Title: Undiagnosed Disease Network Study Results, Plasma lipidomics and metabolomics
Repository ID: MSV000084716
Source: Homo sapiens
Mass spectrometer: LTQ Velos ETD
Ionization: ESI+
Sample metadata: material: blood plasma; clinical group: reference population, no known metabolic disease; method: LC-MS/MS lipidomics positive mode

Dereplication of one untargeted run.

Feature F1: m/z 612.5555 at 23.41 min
264.2690   100.00 = C18H34N+ | 283.2639   42.13 = C18H35O2+ | 284.2673   22.19 | 255.2324   19.32 = C16H31O2+ | 313.2749   11.20 = C19H37O3+
262.2540   10.58 = C18H32N+ | 339.2900   10.56 = C21H39O3+ | 392.3894   5.31 = C26H50NO+ | 577.5206   4.20 = C37H69O4+ (loss of H2O + NH3)
Interpretation: Ion formula C37H74NO5+; adduct and structure open. Class: Glycerolipids. Confidence 1.00.

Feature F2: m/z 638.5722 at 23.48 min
283.2638   100.00 = C18H35O2+ | 311.2948   96.09 = C20H39O2+ | 339.2898   13.89 = C21H39O3+
Interpretation: Likely formula C39H72O5 ([M+NH4]+, ion C39H76NO5+). Class: Glycerolipids. Confidence 0.99.

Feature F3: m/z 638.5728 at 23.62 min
283.2638   100.00 = C18H35O2+ | 311.2949   96.53 = C20H39O2+
Interpretation: Best ion formula, uncertain: C39H76NO5+. Confidence 0.69.

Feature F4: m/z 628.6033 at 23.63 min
262.2535   100.00 = C18H32N+ | 264.2690   28.91 = C18H34N+ | 280.2641   19.95 = C18H34NO+ | 250.2538   12.08 = C17H32N+ | 282.2798   6.20 = C18H36NO+
628.6028   6.04 = C42H78NO2+ (precursor)
Interpretation: Ion formula C42H78NO2+; adduct and structure open. Confidence 1.00.

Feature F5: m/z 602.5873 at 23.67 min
262.2536   100.00 = C18H32N+ | 280.2643   20.03 = C18H34NO+ | 250.2539   12.32 = C17H32N+ | 264.2692   5.78 = C18H34N+ | 236.2381   4.13 = C16H30N+
Interpretation: Ion formula C40H76NO2+; adduct and structure open. Class: Fatty Acyls. Confidence 1.00.

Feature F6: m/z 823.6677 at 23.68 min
640.6017   100.00 | 764.5948   36.67 = C43H84NNaO6P+ (loss of C3H9N) | 146.9821   11.92 = C2H5NaO4P+
Interpretation: Likely formula C46H93N2O6P ([M+Na]+, ion C46H93N2NaO6P+). Class: Sphingolipids. Confidence 0.92.

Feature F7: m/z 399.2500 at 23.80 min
199.0734   100.00 = C6H16O5P+ | 299.1626   37.04 = C12H28O6P+ from *OP(=O)(OCCOCCCC)OCCOCCCC | 143.0107   12.81 = C2H8O5P+ | 101.0961   9.88 = C6H13O+ from *CCOCCCC | 296.2958   4.27
243.0997   4.24 = C8H20O6P+ (loss of C10H20O)
Interpretation: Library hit: Tri(butoxyethyl)phosphate; C18H39O7P; [M+H]+; CCCCOCCOP(=O)(OCCOCCCC)OCCOCCCC. Belongs to Organic phosphoric acids and derivatives.

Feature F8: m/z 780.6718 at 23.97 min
264.2691   100.00 = C18H34N+ | 252.2695   13.50 = C17H34N+ | 250.2539   13.10 = C17H32N+ | 282.2799   12.82 = C18H36NO+ | 265.2725   12.09
602.6257   4.72 = C41H80NO+ (loss of C6H10O6)
Interpretation: Likely formula C47H91NO8 ([M+H-H2O]+, ion C47H90NO7+). Class: Sphingolipids. Confidence 0.99.

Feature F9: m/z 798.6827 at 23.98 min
184.0737   100.00 | 264.2689   33.42 = C18H34N+ | 185.0770   5.15
Interpretation: [M+H]+ of HexCer 18:1;O2/23:0, C47H91NO8 (rule-based lipid annotation).

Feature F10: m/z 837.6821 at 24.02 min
654.6176   100.00 | 778.6096   46.83 = C44H86NNaO6P+ (loss of C3H9N) | 655.6206   31.35 | 779.6143   15.55 | 146.9821   13.70 = C2H5NaO4P+
Interpretation: Likely formula C47H95N2O6P ([M+Na]+, ion C47H95N2NaO6P+). Class: Sphingolipids. Confidence 0.99.

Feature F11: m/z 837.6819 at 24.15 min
654.6181   100.00 | 778.6102   43.85 = C44H86NNaO6P+ (loss of C3H9N) | 655.6211   37.89 | 779.6149   17.57 | 146.9823   15.43 = C2H5NaO4P+
Interpretation: Likely formula C47H95N2O6P ([M+Na]+, ion C47H95N2NaO6P+). Class: Sphingolipids. Confidence 0.99.

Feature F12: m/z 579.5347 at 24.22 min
579.5355   100.00 = C37H71O4+ (precursor) | 95.0854   47.17 = C7H11+ | 109.1013   36.62 = C8H13+ | 123.1171   20.95 = C9H15+ | 97.1011   18.57 = C7H13+
239.2376   14.50 = C16H31O+ | 137.1328   10.16 = C10H17+ | 111.1169   9.29 = C8H15+ | 267.2688   8.76 = C18H35O+ | 151.1483   4.05 = C11H19+
221.2269   3.14 = C16H29+ | 125.1326   2.98 = C9H17+ | 165.1643   2.97 = C12H21+ | 249.2583   2.43 = C18H33+
Interpretation: Ion formula C37H71O4+; adduct and structure open. Class: Glycerolipids. Confidence 1.00.

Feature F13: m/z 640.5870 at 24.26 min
283.2638   100.00 = C18H35O2+ | 311.2949   22.96 = C20H39O2+ | 255.2326   12.30 = C16H31O2+ | 312.2987   9.94 | 284.2674   9.89
640.5811   8.70 = C39H78NO5+ (precursor)
Interpretation: Best ion formula, uncertain: C39H78NO5+.

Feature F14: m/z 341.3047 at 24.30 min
341.3057   100.00 = C21H41O3+ (precursor) | 95.0854   14.28 = C7H11+ | 285.2792   13.31 = C18H37O2+ (loss of C3H4O) | 109.1012   10.39 = C8H13+ | 97.1011   7.96 = C7H13+
123.1170   5.70 = C9H15+ | 111.1169   3.93 = C8H15+ | 137.1327   3.00 = C10H17+ | 267.2689   2.73 = C18H35O+ (loss of C3H6O2) | 103.0753   2.28 = C5H11O2+
125.1327   1.11 = C9H17+ | 135.1171   1.10 = C10H15+ | 121.1013   1.02 = C9H13+ | 187.1691   1.00 = C11H23O2+ (loss of C10H18O)
Interpretation: Ion formula C21H41O3+; adduct and structure open. Class: Glycerolipids. Confidence 1.00.

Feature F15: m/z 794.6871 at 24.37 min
264.2690   100.00 = C18H34N+ | 265.2724   13.18 | 252.2696   13.09 = C17H34N+ | 282.2798   12.94 = C18H36NO+ | 616.6413   5.01 = C42H82NO+ (loss of C6H10O6)
Interpretation: Likely formula C48H93NO8 ([M+H-H2O]+, ion C48H92NO7+). Class: Sphingolipids. Confidence 0.99.

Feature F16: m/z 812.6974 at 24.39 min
264.2687   100.00 = C18H34N+ | 184.0736   31.45 | 282.2797   13.24 = C18H36NO+ | 252.2689   10.03 = C17H34N+ | 632.6326   4.77 = C42H82NO2+ (loss of C6H12O6)
Interpretation: hexosylceramide; HexCer 18:1;O2/24:0; C48H93NO8; [M+H]+.

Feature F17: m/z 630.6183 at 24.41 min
264.2690   100.00 = C18H34N+ | 282.2799   21.68 = C18H36NO+ | 252.2695   13.20 = C17H34N+ | 265.2726   4.97
Interpretation: Lipid: Cer 18:1;O2/24:1 (C42H81NO3, [M+H-H2O]+).

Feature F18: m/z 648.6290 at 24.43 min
264.2687   100.00 = C18H34N+ | 648.6298   67.92 = C42H82NO3+ (precursor) | 282.2800   17.09 = C18H36NO+ | 280.2653   15.77 = C18H34NO+ | 298.2752   15.19 = C18H36NO2+
252.2700   13.78 = C17H34N+ | 630.6218   11.38 = C42H80NO2+ (loss of H2O) | 262.2536   10.23 = C18H32N+ | 368.3907   5.81 = C24H50NO+ | 383.2478   5.13
440.8879   4.94 | 532.2986   4.50 | 367.7047   4.42 | 617.5092   4.04
Interpretation: ceramide; Cer 18:1;O2/24:1; C42H81NO3; [M+H]+.

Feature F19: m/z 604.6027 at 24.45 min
264.2692   100.00 = C18H34N+ | 282.2800   22.91 = C18H36NO+ | 252.2697   13.29 = C17H34N+ | 265.2726   11.83 | 236.2381   5.15 = C16H30N+
Interpretation: Level 3: Cer 18:1;O2/22:0 | C40H79NO3 | [M+H-H2O]+. Double-bond positions are not determined.

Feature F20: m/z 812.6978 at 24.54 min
184.0738   100.00 | 264.2691   30.10 = C18H34N+ | 185.0779   5.65 | 339.2894   4.18 = C21H39O3+
Interpretation: [M+H]+ of HexCer 18:1;O2/24:0, C48H93NO8 (rule-based lipid annotation).

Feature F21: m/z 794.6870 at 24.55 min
264.2690   100.00 = C18H34N+ | 252.2694   12.22 = C17H34N+ | 282.2798   10.63 = C18H36NO+ | 616.6408   5.11 = C42H82NO+ (loss of C6H10O6) | 669.6368   4.26 = C42H85O5+ (loss of C6H7NO2)
Interpretation: Likely formula C48H93NO8 ([M+H-H2O]+, ion C48H92NO7+). Class: Sphingolipids. Confidence 0.99.

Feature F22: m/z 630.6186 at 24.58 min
262.2537   100.00 = C18H32N+ | 280.2642   21.41 = C18H34NO+ | 264.2691   14.72 = C18H34N+ | 250.2540   12.81 = C17H32N+ | 263.2572   6.16
Interpretation: Ion formula C42H80NO2+; adduct and structure open. Class: Fatty Acyls. Confidence 1.00.

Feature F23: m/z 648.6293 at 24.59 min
262.2535   100.00 = C18H32N+ | 648.6271   78.22 = C42H82NO3+ (precursor) | 280.2640   45.52 = C18H34NO+ | 264.2693   30.96 = C18H34N+ | 250.2516   18.33
368.3900   15.98 = C24H50NO+ | 298.2754   15.17 = C18H36NO2+ | 282.2805   14.92 = C18H36NO+ | 442.2942   13.41 | 392.3367   9.81
300.2918   7.78 | 441.2914   7.49 | 221.9933   6.70 | 406.0614   6.37
Interpretation: Lipid: Cer 42:2;O2 (C42H81NO3, [M+H]+).

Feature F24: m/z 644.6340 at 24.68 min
278.2849   100.00 = C19H36N+ | 296.2954   21.56 = C19H38NO+ | 266.2851   13.09 = C18H36N+
Interpretation: Ion formula C43H82NO2+; adduct and structure open. Class: Sphingolipids. Confidence 1.00.

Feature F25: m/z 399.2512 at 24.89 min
199.0734   100.00 = C6H16O5P+ | 299.1626   20.96 = C12H28O6P+ (loss of C6H12O) | 143.0107   19.54 = C2H8O5P+ | 101.0961   13.67 = C6H13O+ | 98.9842   9.01 = H4O4P+
296.2956   5.90 | 125.0000   5.31 = C2H6O4P+ | 243.1000   4.34 = C8H20O6P+ (loss of C10H20O)
Interpretation: Level 3: C18H39O7P | [M+H]+ | Tri(butoxyethyl)phosphate or isomer | CCCCOCCOP(=O)(OCCOCCCC)OCCOCCCC. Class: Organic phosphoric acids and derivatives.

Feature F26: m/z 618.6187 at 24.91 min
264.2692   100.00 = C18H34N+ | 250.2539   30.05 = C17H32N+ | 282.2800   20.79 = C18H36NO+ | 252.2695   12.42 = C17H34N+ | 268.2643   5.30 = C17H34NO+
Interpretation: [M+H-H2O]+ of Cer 41:1;O2, C41H81NO3 (rule-based lipid annotation).

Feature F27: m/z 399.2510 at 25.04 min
199.0734   100.00 = C6H16O5P+ | 299.1624   22.63 = C12H28O6P+ (loss of C6H12O) | 143.0107   21.15 = C2H8O5P+ | 101.0961   14.37 = C6H13O+ | 98.9841   9.88 = H4O4P+
125.0001   5.48 = C2H6O4P+ | 296.2950   5.30
Interpretation: Tentative: Tri(butoxyethyl)phosphate (C18H39O7P, [M+H]+), CCCCOCCOP(=O)(OCCOCCCC)OCCOCCCC, or a close isomer. (Organic acids and derivatives > Organic phosphoric acids and derivatives)

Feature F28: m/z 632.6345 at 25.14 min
264.2693   100.00 = C18H34N+ | 278.2852   47.83 = C19H36N+ | 282.2799   20.61 = C18H36NO+ | 252.2697   12.84 = C17H34N+ | 296.2957   9.51 = C19H38NO+
265.2728   6.20 | 266.2850   5.67 = C18H36N+
Interpretation: Ion formula C42H82NO2+; adduct and structure open. Class: Sphingolipids. Confidence 1.00.

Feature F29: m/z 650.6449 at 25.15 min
632.6354   100.00 = C42H82NO2+ (loss of H2O) | 650.6479   89.36 = C42H84NO3+ (precursor) | 282.2798   65.77 = C18H36NO+ | 264.2689   39.67 = C18H34N+ | 300.2903   39.26 = C18H38NO2+
368.3888   17.49 = C24H50NO+ | 614.6283   9.48 | 278.2854   8.10 = C19H36N+ | 95.0855   7.02 = C7H11+ | 109.1012   6.63 = C8H13+
283.2639   5.83 = C18H35O2+ | 284.2960   5.62 = C18H38NO+ | 265.2540   4.75 = C18H33O+ | 280.2625   4.35 = C18H34NO+
Interpretation: Fragments are those of a ceramide. Mass fits Cer 18:1;O2/24:0, C42H83NO3, as [M+H]+.

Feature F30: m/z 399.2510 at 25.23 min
199.0733   100.00 = C6H16O5P+ | 143.0106   21.15 = C2H8O5P+ | 299.1624   21.00 = C12H28O6P+ (loss of C6H12O) | 101.0961   13.49 = C6H13O+ | 98.9841   9.03 = H4O4P+
125.0000   5.44 = C2H6O4P+ | 296.2949   5.06 | 243.0997   4.31 = C8H20O6P+ (loss of C10H20O)
Interpretation: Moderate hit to Tri(butoxyethyl)phosphate, CCCCOCCOP(=O)(OCCOCCCC)OCCOCCCC; C18H39O7P as [M+H]+. The formula is firmer than the structure. Class: Organic acids and derivatives > Organic phosphoric acids and derivatives.

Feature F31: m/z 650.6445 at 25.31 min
264.2686   100.00 = C18H34N+ | 282.2803   23.45 = C18H36NO+ | 650.6420   15.10 = C42H84NO3+ (precursor) | 252.2689   10.11 = C17H34N+ | 402.3658   5.06
617.6703   4.86 | 280.0715   4.70 | 365.9283   4.68 | 158.9563   4.61 | 137.9940   4.47
394.8469   4.40 | 287.7256   4.31 | 403.0415   4.16
Interpretation: Lipid: Cer 18:1;O2/24:0 (C42H83NO3, [M+H]+).

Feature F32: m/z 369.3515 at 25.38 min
369.3527   100.00 = C27H45+ (precursor) | 161.1328   11.08 = C12H17+ | 147.1172   9.91 = C11H15+ | 135.1171   7.98 = C10H15+ | 149.1328   5.40 = C11H17+
175.1485   5.18 = C13H19+ (loss of C14H26) | 243.2112   5.03 = C18H27+ (loss of C9H18) | 109.1013   4.99 = C8H13+ | 257.2271   4.84 = C19H29+ (loss of C8H16) | 215.1800   4.70 = C16H23+ (loss of C11H22)
259.2424   4.52 = C19H31+ (loss of C8H14) | 95.0854   4.32 = C7H11+ | 287.2736   3.89 = C21H35+ (loss of C6H10) | 327.0788   3.81
Interpretation: Ion formula C27H45+; adduct and structure open. Class: Steroids and steroid derivatives. Confidence 1.00.

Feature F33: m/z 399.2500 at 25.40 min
199.0734   100.00 = C6H16O5P+ | 299.1625   31.23 = C12H28O6P+ from *OP(=O)(OCCOCCCC)OCCOCCCC | 143.0107   14.01 = C2H8O5P+ | 101.0961   11.31 = C6H13O+ from *CCOCCCC | 98.9842   5.13 = H4O4P+
296.2953   4.32 | 243.0997   4.06 = C8H20O6P+ (loss of C10H20O)
Interpretation: [M+H]+, C18H39O7P, O(CCOCCCC)P(=O)(OCCOCCCC)OCCOCCCC, Tri(butoxyethyl)phosphate [level 2]. Class: Organic phosphoric acids and derivatives.
